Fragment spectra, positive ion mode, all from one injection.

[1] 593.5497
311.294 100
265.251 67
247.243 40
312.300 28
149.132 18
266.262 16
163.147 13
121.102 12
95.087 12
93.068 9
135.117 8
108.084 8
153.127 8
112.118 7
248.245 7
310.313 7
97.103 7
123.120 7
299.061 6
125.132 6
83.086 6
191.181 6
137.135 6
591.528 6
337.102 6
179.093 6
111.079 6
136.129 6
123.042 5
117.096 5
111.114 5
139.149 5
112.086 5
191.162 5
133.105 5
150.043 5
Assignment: Ion formula C38H73O4+; adduct and structure open. (p = 0.99). Elutes at 8.7 min.
Peaks: 83.086 = C6H11+ | 95.087 = C7H11+ | 121.102 = C9H13+ | 125.132 = C9H17+ | 135.117 = C10H15+ | 139.149 = C10H19+ | 149.132 = C11H17+ | 153.127 = C10H17O+ | 163.147 = C12H19+ | 191.181 = C14H23+ | 247.243 = C18H31+ | 311.294 = C20H39O2+

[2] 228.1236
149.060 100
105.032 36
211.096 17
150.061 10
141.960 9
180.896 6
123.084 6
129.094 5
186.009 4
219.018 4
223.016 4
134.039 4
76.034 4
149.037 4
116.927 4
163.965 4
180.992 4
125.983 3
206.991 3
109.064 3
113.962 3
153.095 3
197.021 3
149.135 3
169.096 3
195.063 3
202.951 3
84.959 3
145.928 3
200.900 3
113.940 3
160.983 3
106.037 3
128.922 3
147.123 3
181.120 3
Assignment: Ion formula C11H18NO4+; adduct and structure open. (p = 0.98). Elutes at 0.9 min.
Peaks: 105.032 = C7H5O+ | 149.060 = C9H9O2+ (loss of C2H9NO2) | 211.096 = C11H15O4+ (loss of NH3)

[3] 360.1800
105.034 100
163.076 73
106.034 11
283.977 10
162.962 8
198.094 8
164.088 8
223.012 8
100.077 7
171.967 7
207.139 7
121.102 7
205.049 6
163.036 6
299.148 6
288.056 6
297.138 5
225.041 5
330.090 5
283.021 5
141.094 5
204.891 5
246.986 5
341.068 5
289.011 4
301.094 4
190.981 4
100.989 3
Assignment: Ion formula C20H26NO5+; adduct and structure open. (p = 0.93). Elutes at 2.6 min.
Peaks: 100.077 = C5H10NO+ | 105.034 = C7H5O+ | 121.102 = C9H13+ | 163.076 = C10H11O2+ | 205.049 = C11H9O4+ | 207.139 = C13H19O2+

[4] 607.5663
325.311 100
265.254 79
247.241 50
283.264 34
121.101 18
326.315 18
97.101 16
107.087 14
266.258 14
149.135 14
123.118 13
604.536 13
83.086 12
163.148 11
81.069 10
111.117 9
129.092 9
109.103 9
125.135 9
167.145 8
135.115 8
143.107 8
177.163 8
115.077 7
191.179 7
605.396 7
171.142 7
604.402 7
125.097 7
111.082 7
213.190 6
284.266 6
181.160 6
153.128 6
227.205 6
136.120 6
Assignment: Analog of DG 36:2; mass difference -13.9793, +H2 -O. Formula C39H74O4, [M+H]+. Treat the relationship as a lead only. Elutes at 9.6 min.
Peaks: 81.069 = C6H9+ | 83.086 = C6H11+ | 97.101 = C7H13+ | 111.117 = C8H15+ | 121.101 = C9H13+ | 123.118 = C9H15+ | 125.097 = C8H13O+ | 153.128 = C10H17O+ | 163.148 = C12H19+ | 177.163 = C13H21+ | 181.160 = C12H21O+ | 191.179 = C14H23+ | 247.241 = C18H31+ | 265.254 = C18H33O+ | 283.264 = C18H35O2+ | 325.311 = C21H41O2+

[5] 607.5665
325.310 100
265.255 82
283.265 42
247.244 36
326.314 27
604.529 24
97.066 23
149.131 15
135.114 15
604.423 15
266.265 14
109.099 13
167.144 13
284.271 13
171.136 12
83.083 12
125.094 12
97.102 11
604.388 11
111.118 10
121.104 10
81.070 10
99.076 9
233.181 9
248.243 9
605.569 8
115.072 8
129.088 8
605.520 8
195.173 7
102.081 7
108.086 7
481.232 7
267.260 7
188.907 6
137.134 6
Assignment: Ion formula C39H75O4+; adduct and structure open. (p = 0.98). Elutes at 9.2 min.
Peaks: 81.070 = C6H9+ | 97.066 = C6H9O+ | 97.102 = C7H13+ | 111.118 = C8H15+ | 167.144 = C11H19O+ | 247.244 = C18H31+ | 265.255 = C18H33O+ | 283.265 = C18H35O2+ | 325.310 = C21H41O2+

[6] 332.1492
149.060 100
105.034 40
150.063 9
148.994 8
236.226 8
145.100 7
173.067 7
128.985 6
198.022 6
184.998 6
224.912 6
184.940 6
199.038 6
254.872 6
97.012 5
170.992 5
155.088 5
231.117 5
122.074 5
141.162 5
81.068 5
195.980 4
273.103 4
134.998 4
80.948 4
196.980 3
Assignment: Ion formula C18H22NO5+; adduct and structure open. (p = 0.91). Elutes at 5.5 min.
Peaks: 105.034 = C7H5O+ | 149.060 = C9H9O2+ | 199.038 = C12H7O3+

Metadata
MS platform: maXis
Run type: blank
Title: CMI - UVA Fecal Metabolomics 10.11.2018
Tags: CMI, GNPS, Fecal, Metabolomics
MassIVE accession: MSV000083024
